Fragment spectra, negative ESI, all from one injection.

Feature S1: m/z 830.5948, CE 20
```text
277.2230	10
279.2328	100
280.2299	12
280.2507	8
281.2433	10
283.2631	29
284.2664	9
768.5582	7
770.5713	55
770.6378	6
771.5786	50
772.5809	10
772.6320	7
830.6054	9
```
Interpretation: Lipid: PC 18:0_18:2 (C44H84NO8P, [M+HCOO]-). Observed at 4.6 min.
Fragment ions: 279.2328 = C18H31O2- | 280.2299 = C17H30NO2- | 283.2631 = C18H35O2- | 768.5582 = C43H79NO8P- (loss of C2H6O2) | 770.5713 = C43H81NO8P- (loss of C2H4O2) | 771.5786 = C43H82NO8P-•

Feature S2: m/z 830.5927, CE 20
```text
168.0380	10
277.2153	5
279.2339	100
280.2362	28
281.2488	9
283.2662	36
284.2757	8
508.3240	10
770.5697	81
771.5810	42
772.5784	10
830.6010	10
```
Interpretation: [M+HCOO]- of PC 18:0_18:2, C44H84NO8P (rule-based lipid annotation). Double-bond positions are not determined. Observed at 4.6 min.
Fragment ions: 279.2339 = C18H31O2- | 281.2488 = C18H33O2- | 283.2662 = C18H35O2- | 770.5697 = C43H81NO8P- (loss of C2H4O2) | 771.5810 = C43H82NO8P-• | 830.6010 = C45H85NO10P- (precursor)

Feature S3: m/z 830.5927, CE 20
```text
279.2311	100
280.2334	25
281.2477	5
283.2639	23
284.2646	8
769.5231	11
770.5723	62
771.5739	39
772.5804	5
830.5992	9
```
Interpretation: phosphatidylcholine; PC 18:0_18:2; C44H84NO8P; [M+HCOO]-. Chain lengths come from the fragments; sn-positions and double-bond positions are open. Observed at 4.6 min.
Fragment ions: 281.2477 = C18H33O2- | 283.2639 = C18H35O2- | 769.5231 = C42H76NO9P-• | 770.5723 = C43H81NO8P- (loss of C2H4O2) | 830.5992 = C45H85NO10P- (precursor)

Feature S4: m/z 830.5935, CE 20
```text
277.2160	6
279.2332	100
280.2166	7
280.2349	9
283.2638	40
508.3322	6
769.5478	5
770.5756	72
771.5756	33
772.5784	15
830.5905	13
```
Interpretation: Lipid: PC 18:0_18:2 (C44H84NO8P, [M+HCOO]-). Chain lengths come from the fragments; sn-positions and double-bond positions are open. Observed at 4.6 min.
Fragment ions: 277.2160 = C18H29O2- | 279.2332 = C18H31O2- | 283.2638 = C18H35O2- | 770.5756 = C43H81NO8P- (loss of C2H4O2) | 771.5756 = C43H82NO8P-• | 830.5905 = C45H85NO10P- (precursor)

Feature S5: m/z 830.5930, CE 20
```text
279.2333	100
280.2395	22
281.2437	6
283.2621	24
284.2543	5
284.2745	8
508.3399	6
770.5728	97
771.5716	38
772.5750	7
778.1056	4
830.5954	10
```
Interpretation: PC 18:0_18:2, C44H84NO8P, [M+HCOO]-; phosphatidylcholine by its class-specific fragments. Observed at 4.7 min.
Fragment ions: 279.2333 = C18H31O2- | 508.3399 = C25H51NO7P- | 770.5728 = C43H81NO8P- (loss of C2H4O2) | 830.5954 = C45H85NO10P- (precursor)

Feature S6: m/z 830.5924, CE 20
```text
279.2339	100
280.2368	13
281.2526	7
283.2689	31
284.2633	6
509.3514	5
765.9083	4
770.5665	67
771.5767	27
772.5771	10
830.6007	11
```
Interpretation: Ion C45H85NO10P-, likely [M+HCOO]- of C44H84NO8P; structure open. Class: Glycerophospholipids. Observed at 4.7 min.
Fragment ions: 279.2339 = C18H31O2- | 509.3514 = C29H49O7- | 771.5767 = C43H82NO8P-• | 830.6007 = C45H85NO10P- (precursor)

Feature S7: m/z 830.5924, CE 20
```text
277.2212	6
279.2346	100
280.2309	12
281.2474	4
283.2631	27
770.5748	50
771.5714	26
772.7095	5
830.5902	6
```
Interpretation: PC 18:0_18:2, C44H84NO8P, [M+HCOO]-; phosphatidylcholine by its class-specific fragments. Chain lengths come from the fragments; sn-positions and double-bond positions are open. Observed at 4.7 min.
Fragment ions: 279.2346 = C18H31O2- | 281.2474 = C18H33O2- | 283.2631 = C18H35O2- | 770.5748 = C43H81NO8P- (loss of C2H4O2) | 830.5902 = C45H85NO10P- (precursor)

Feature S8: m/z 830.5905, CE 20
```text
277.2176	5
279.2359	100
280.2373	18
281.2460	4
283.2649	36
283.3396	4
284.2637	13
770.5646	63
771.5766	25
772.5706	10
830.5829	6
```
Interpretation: Head-group and chain ions give phosphatidylcholine: PC 18:0_18:2, C44H84NO8P, [M+HCOO]-. Chain lengths come from the fragments; sn-positions and double-bond positions are open. Observed at 4.7 min.
Fragment ions: 277.2176 = C18H29O2- | 283.2649 = C18H35O2- | 771.5766 = C43H82NO8P-•

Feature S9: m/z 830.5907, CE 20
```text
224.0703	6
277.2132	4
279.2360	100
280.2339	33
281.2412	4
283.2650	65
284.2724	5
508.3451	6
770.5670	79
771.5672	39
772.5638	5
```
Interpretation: phosphatidylcholine; PC 18:0_18:2; C44H84NO8P; [M+HCOO]-. Double-bond positions are not determined. Observed at 4.7 min.
Fragment ions: 224.0703 = C7H15NO5P- | 283.2650 = C18H35O2- | 508.3451 = C25H51NO7P- | 770.5670 = C43H81NO8P- (loss of C2H4O2)

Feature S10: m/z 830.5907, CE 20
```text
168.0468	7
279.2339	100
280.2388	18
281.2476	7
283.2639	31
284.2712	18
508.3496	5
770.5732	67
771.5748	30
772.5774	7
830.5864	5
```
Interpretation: [M+HCOO]- of PC 18:0_18:2, C44H84NO8P (rule-based lipid annotation). Chain lengths come from the fragments; sn-positions and double-bond positions are open. Observed at 4.7 min.
Fragment ions: 168.0468 = C11H6NO- | 279.2339 = C18H31O2- | 281.2476 = C18H33O2- | 283.2639 = C18H35O2- | 770.5732 = C43H81NO8P- (loss of C2H4O2) | 830.5864 = C45H85NO10P- (precursor)

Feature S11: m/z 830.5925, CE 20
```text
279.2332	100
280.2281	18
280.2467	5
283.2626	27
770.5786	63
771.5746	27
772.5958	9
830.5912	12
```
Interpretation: Level 3: PC 18:0_18:2 | C44H84NO8P | [M+HCOO]-. Chain lengths come from the fragments; sn-positions and double-bond positions are open. Observed at 4.7 min.
Fragment ions: 279.2332 = C18H31O2- | 280.2281 = C17H30NO2- | 771.5746 = C43H82NO8P-• | 830.5912 = C45H85NO10P- (precursor)

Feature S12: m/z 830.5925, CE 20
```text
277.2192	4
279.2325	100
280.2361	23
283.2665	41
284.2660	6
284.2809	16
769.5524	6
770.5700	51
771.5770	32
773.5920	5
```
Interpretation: Fragments are those of a phosphatidylcholine. Mass fits PC 18:0_18:2, C44H84NO8P, as [M+HCOO]-. Double-bond positions are not determined. Observed at 4.7 min.
Fragment ions: 277.2192 = C18H29O2- | 279.2325 = C18H31O2- | 283.2665 = C18H35O2- | 770.5700 = C43H81NO8P- (loss of C2H4O2) | 771.5770 = C43H82NO8P-•

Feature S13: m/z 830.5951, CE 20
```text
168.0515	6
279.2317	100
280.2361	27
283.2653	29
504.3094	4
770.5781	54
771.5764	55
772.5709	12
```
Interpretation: Fragments are those of a phosphatidylcholine. Mass fits PC 18:0_18:2, C44H84NO8P, as [M+HCOO]-. Double-bond positions are not determined. Observed at 4.7 min.
Fragment ions: 168.0515 = C4H10NO6- | 279.2317 = C18H31O2- | 283.2653 = C18H35O2- | 504.3094 = C25H47NO7P- | 771.5764 = C43H82NO8P-•

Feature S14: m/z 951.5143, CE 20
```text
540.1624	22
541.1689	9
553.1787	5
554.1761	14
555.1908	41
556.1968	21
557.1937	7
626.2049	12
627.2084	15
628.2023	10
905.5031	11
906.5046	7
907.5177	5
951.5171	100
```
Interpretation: No annotation. Observed at 4.7 min.

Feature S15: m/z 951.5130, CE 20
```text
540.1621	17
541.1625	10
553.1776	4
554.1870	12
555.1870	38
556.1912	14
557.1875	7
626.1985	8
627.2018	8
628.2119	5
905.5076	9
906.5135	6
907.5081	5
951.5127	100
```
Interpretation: Not annotated. Observed at 4.7 min.

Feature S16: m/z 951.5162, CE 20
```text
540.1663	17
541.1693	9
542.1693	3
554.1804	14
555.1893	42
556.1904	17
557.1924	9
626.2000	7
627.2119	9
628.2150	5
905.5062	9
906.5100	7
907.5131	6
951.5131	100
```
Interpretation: Unassigned. Observed at 4.8 min.

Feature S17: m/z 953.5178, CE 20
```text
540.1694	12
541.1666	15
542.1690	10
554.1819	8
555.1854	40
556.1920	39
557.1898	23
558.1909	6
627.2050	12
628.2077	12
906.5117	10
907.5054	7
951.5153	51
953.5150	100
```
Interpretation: No annotation. Observed at 4.8 min.

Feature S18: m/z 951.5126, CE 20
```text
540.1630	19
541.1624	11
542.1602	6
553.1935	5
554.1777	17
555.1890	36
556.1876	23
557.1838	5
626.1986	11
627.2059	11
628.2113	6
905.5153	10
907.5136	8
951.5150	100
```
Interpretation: No annotation. Observed at 4.8 min.

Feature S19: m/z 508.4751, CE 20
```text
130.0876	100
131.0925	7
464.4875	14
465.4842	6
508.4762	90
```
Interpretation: Ion C32H62NO3-, likely [M-H]- of C32H63NO3; structure open. Class: Carboxylic acids and derivatives. Observed at 4.9 min.
Possible structures for C32H63NO3 [M-H]- (probability): 2-(hexacosanoylamino)-4-methylpentanoic acid, CCCCCCCCCCCCCCCCCCCCCCCCCC(=O)NC(CC(C)C)C(=O)O (in silico) 16% | 2-(hexacosanoylamino)-3-methylpentanoic acid, CCCCCCCCCCCCCCCCCCCCCCCCCC(=O)NC(C(=O)O)C(C)CC (in silico) 9% | other 75%
Fragment ions: 130.0876 = C6H12NO2- | 464.4875 = C31H62NO- (loss of CO2) | 508.4762 = C32H62NO3- (precursor)

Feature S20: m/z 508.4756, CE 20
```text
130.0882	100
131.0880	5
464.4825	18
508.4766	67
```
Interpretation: Ion C32H62NO3-, likely [M-H]- of C32H63NO3; structure open. Class: Carboxylic acids and derivatives. Observed at 4.9 min.
Possible structures for C32H63NO3 [M-H]- (probability): 2-(hexacosanoylamino)-4-methylpentanoic acid, CCCCCCCCCCCCCCCCCCCCCCCCCC(=O)NC(CC(C)C)C(=O)O (in silico) 16% | 2-(hexacosanoylamino)-3-methylpentanoic acid, CCCCCCCCCCCCCCCCCCCCCCCCCC(=O)NC(C(=O)O)C(C)CC (in silico) 9% | other 75%
Fragment ions: 130.0882 = C6H12NO2- | 464.4825 = C31H62NO- (loss of CO2) | 508.4766 = C32H62NO3- (precursor)

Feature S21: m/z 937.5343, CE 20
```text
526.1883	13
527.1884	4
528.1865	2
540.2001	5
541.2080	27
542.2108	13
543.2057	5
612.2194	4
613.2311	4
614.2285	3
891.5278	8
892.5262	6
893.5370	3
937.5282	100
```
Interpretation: Unassigned. Observed at 5.2 min.

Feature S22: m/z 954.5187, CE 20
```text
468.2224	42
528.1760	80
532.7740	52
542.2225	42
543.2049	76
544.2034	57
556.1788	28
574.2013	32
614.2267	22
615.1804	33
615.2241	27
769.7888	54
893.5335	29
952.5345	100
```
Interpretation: Not annotated. Observed at 5.2 min.

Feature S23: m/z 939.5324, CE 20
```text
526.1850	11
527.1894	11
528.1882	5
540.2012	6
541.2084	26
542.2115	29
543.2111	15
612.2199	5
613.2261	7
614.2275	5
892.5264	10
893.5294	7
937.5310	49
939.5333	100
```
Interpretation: Unknown. Observed at 5.2 min.

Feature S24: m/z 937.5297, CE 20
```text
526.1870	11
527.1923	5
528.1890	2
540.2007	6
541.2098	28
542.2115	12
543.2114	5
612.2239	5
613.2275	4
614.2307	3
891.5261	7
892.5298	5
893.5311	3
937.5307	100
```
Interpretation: Unassigned. Observed at 5.2 min.

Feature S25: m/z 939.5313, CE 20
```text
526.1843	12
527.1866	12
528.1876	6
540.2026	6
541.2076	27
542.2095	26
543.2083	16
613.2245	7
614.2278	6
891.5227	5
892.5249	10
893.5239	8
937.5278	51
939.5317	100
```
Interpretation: Unknown. Observed at 5.3 min.

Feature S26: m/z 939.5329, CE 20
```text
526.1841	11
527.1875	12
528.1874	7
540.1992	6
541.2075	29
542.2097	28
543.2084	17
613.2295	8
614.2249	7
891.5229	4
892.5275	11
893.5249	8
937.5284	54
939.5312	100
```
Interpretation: No annotation. Observed at 5.3 min.

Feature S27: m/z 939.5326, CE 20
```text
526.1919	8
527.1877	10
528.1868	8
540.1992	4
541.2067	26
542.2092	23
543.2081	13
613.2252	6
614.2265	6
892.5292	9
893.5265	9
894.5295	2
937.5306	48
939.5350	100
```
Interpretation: Not annotated. Observed at 5.4 min.

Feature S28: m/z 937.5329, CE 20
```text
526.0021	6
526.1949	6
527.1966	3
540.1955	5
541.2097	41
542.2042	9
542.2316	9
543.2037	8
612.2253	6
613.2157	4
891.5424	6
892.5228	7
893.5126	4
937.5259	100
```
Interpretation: Not annotated. Observed at 5.4 min.

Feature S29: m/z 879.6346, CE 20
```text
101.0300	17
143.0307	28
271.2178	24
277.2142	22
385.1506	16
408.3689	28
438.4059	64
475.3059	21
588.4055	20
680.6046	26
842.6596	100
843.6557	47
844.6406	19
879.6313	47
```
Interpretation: Unknown. Observed at 5.4 min.

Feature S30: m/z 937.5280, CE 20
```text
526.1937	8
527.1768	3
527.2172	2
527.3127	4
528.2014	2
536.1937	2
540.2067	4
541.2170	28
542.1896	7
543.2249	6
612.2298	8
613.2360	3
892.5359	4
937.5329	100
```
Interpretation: No confident match or formula. Observed at 5.4 min.

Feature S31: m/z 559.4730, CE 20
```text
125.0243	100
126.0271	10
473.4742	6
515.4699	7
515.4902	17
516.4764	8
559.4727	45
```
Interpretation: Ion C36H63O4-, likely [M-H]- of C36H64O4; structure open. Observed at 5.5 min.
Possible structures for C36H64O4 [M-H]- (probability): CCCCCCCCCCCCCCCCCCCCCCCCCCCCCC(=O)c1c(O)cc(O)cc1O (in silico) 12% | other 88%
Fragment ions: 125.0243 = C6H5O3- | 473.4742 = C33H61O- (loss of C3H2O3) | 559.4727 = C36H63O4- (precursor)

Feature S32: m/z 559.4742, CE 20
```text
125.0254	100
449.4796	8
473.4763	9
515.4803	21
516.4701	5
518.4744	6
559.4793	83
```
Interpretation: Not annotated. Observed at 5.5 min.

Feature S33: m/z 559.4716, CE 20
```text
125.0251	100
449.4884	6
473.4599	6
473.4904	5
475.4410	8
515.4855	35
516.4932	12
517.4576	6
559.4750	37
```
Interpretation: Ion C36H63O4-, likely [M-H]- of C36H64O4; structure open. Observed at 5.5 min.
Possible structures for C36H64O4 [M-H]- (probability): CCCCCCCCCCCCCCCCCCCCCCCCCCCCCC(=O)c1c(O)cc(O)cc1O (in silico) 12% | other 88%
Fragment ions: 125.0251 = C6H5O3- | 515.4855 = C35H63O2- (loss of CO2) | 559.4750 = C36H63O4- (precursor)

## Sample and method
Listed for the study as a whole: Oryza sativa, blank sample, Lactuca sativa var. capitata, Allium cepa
Acquired on: Waters Xevo G2 Q-Tof
Sample metadata: organism: Cucumis melo; cultivar: Samuki shirouri; growth med: soil (promix and vermiculite)
Data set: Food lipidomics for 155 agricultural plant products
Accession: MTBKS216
